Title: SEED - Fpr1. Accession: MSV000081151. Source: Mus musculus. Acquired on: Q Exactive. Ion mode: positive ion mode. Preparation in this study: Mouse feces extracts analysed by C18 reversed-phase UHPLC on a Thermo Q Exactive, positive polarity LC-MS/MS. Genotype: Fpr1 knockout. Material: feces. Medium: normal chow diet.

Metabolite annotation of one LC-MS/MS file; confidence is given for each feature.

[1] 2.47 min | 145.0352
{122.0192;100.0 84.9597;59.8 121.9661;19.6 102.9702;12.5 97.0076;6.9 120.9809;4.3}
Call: No annotation.

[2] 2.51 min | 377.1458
{243.0875;100.0 377.1455;95.2[C17H21N4O6+ (precursor)] 69.0338;11.8[C4H5O+] 99.0440;8.8[C5H7O2+] 172.0868;7.8[C10H10N3+] 57.0339;7.6[C3H5O+] 244.0913;7.5 216.0770;5.6[C11H10N3O2+] 359.1349;5.3[C17H19N4O5+] 71.0494;4.4[C4H7O+] 81.0336;4.2[C5H5O+] 75.0442;3.3[C3H7O2+]}
Call: Level 2: Riboflavin | C17H20N4O6 | [M+H]+ | OC(Cn1c2nc(=O)nc(O)c-2nc2cc(C)c(C)cc21)C(O)C(O)CO

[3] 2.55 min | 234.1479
{234.1488;100.0[C14H20NO2+ (precursor)] 153.0910;54.9[C9H13O2+] 192.1385;23.4[C12H18NO+] 216.1382;21.5[C14H18NO+] 84.0808;19.4[C5H10N+] 199.0966;19.1 176.1066;18.6[C11H14NO+] 170.1174;15.9[C9H16NO2+] 148.0757;15.1[C9H10NO+] 181.0853;15.1 107.0858;12.6[C8H11+] 119.0853;9.7[C9H11+] 188.1414;9.3 86.0964;9.0[C5H12N+] 175.1479;8.5[C13H19+] 95.0853;7.5[C7H11+] 125.0961;7.5[C8H13O+] 210.9504;7.3}
Call: Best ion formula, uncertain: C14H20NO2+. Confidence 0.68.

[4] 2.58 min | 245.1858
{86.0965;100.0[C5H12N+] 132.1018;25.3[C6H14NO2+] 193.1223;22.5 147.1170;14.8 72.0811;13.8[C4H10N+] 228.1020;13.0 182.0968;12.1 133.1010;11.2[C10H13+] 84.0808;11.0[C5H10N+] 152.0706;7.1 70.0654;6.4[C4H8N+] 69.0702;5.1[C5H9+] 223.0275;5.0 120.0807;3.1[C8H10N+]}
Call: [M+H]+ of C12H24N2O3. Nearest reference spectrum H-Leu-Ile-OH, CCC(C)C(NC(=O)C(N)CC(C)C)C(=O)O; the fit is partial, so an isomer is as likely.

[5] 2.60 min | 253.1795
{95.0855;100.0[C7H11+] 235.1691;89.4[C15H23O2+] 109.1011;70.3[C8H13+] 223.1693;55.3[C14H23O2+] 107.0854;47.2[C8H11+] 81.0700;45.8[C6H9+] 119.0855;37.9[C9H11+] 175.1481;33.6[C13H19+] 191.1429;31.9[C13H19O+] 217.1587;25.1[C15H21O+] 173.1325;24.4[C13H17+] 133.1011;23.0[C10H13+] 135.1167;20.0[C10H15+] 123.1167;18.2[C9H15+] 93.0698;18.2[C7H9+] 69.0701;16.8[C5H9+] 189.1637;16.5[C14H21+] 121.1010;16.4[C9H13+]}
Call: The ion is C15H25O3+. Confidence 1.00.

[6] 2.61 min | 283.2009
{84.0808;100.0[C5H10N+] 82.0652;85.7[C5H8N+] 283.2007;56.4[C15H27N2O3+ (precursor)] 237.1960;55.7[C14H25N2O+] 219.1855;29.6[C14H23N2+] 130.0862;27.5[C6H12NO2+] 98.0600;10.0[C5H8NO+] 156.1384;10.0[C9H18NO+] 154.1225;10.0[C9H16NO+] 202.1589;7.5[C14H20N+] 173.0961;6.3[C12H13O+] 264.1598;5.3 238.1996;4.7 168.1376;4.1[C10H18NO+] 239.1248;3.8 70.0652;3.3}
Call: The ion is C15H27N2O3+. Confidence 0.96.

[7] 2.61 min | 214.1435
{168.1017;100.0[C9H14NO2+] 214.1436;56.1[C11H20NO3+ (precursor)] 196.1329;54.0[C11H18NO2+] 84.0808;16.9[C5H10N+] 82.0652;11.4[C5H8N+] 126.0548;10.3[C6H8NO2+] 154.1228;6.1[C9H16NO+] 72.0810;4.7[C4H10N+] 55.0548;4.2[C4H7+] 124.1123;4.0 169.1049;3.9 88.0755;3.7 86.0962;3.5 93.0698;3.4 109.1011;3.2 172.9778;3.1 126.0916;3.1}
Call: The ion is C11H20NO3+. Confidence 1.00.
Candidates for C11H19NO3 [M+H]+, with the chance of each: Ecgonine ethyl ester, CCOC(=O)C1C(O)CC2CCC1N2C: 0.24 | other: 0.76

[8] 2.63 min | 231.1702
{72.0810;100.0[C4H10N+] 86.0965;12.9[C5H12N+] 55.0547;7.6[C4H7+] 132.1017;6.8[C6H14NO2+] 112.0753;5.0[C6H10NO+] 214.1804;4.8 84.0808;4.1[C5H10N+] 231.1702;3.8[C11H23N2O3+ (precursor)] 87.0440;3.8}
Call: Ion C11H23N2O3+, likely [M+H]+ of C11H22N2O3; structure open. Confidence 0.98.
Candidates for C11H22N2O3 [M+H]+, with the chance of each: Valylleucine, CC(C)CC(NC(=O)C(N)C(C)C)C(=O)O: 0.08 | ValylIsoleucine, CCC(C)C(NC(=O)C(N)C(C)C)C(=O)O: 0.05 | other: 0.87

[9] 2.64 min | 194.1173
{194.1174;100.0[C11H16NO2+ (precursor)] 135.0440;51.6[C8H7O2+] 58.0655;16.7[C3H8N+] 133.1012;8.1[C10H13+] 151.0516;4.2 142.0463;3.5 130.0463;2.8 160.0569;2.8 69.0702;2.3[C5H9+] 91.0543;2.3[C7H7+] 121.0410;1.9 135.1167;1.9 170.9727;1.9 56.9653;1.8 107.0490;1.7 189.0439;1.7 147.1163;1.6 89.0597;1.6}
Call: The ion is C11H16NO2+. Confidence 1.00.
Candidates for C11H16NO2 [M]+, with the chance of each: (4-carboxyphenyl)methyl-trimethylazanium, C[N+](C)(C)Cc1ccc(C(=O)O)cc1: 0.30 | other: 0.70

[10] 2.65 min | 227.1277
{121.1011;100.0[C9H13+] 163.1117;23.2[C11H15O+] 191.1065;19.8[C12H15O2+] 181.1221;12.7[C11H17O2+] 227.1278;7.7[C12H19O4+ (precursor)] 149.0960;5.9[C10H13O+] 119.0855;5.7[C9H11+] 209.1171;4.9[C12H17O3+] 135.1167;4.9[C10H15+] 122.1044;4.7 145.1011;4.3[C11H13+]}
Call: The ion is C12H19O4+. Confidence 1.00.

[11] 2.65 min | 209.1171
{121.1011;100.0[C9H13+] 163.1117;79.4[C11H15O+] 191.1065;46.7[C12H15O2+] 135.1167;23.4[C10H15+] 149.0960;20.3[C10H13O+] 145.1011;17.1[C11H13+] 119.0855;12.4[C9H11+] 131.0854;11.4[C10H11+] 93.0698;8.4[C7H9+] 79.0543;7.3[C6H7+] 107.0854;6.4[C8H11+] 122.1044;5.5 164.1152;5.0 209.1172;4.7[C12H17O3+ (precursor)] 67.0545;3.9 192.1103;3.6 167.1065;3.1 147.0802;3.0}
Call: The ion is C12H17O3+. Confidence 1.00.

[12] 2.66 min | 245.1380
{121.1011;100.0[C9H13+] 191.1065;24.7[C12H15O2+] 163.1116;22.3[C11H15O+] 181.1221;15.6[C11H17O2+] 227.1277;12.2[C12H19O4+] 209.1171;7.9[C12H17O3+] 72.0810;7.6 149.0960;6.2[C10H13O+] 119.0855;5.8[C9H11+] 146.1173;5.8 122.1044;5.2 145.1010;4.4[C11H13+] 135.1167;4.3[C10H15+] 86.0964;3.4 131.0854;3.2}
Call: Ion C12H21O5+, likely [M+H]+ of C12H20O5; structure open. Confidence 0.99.
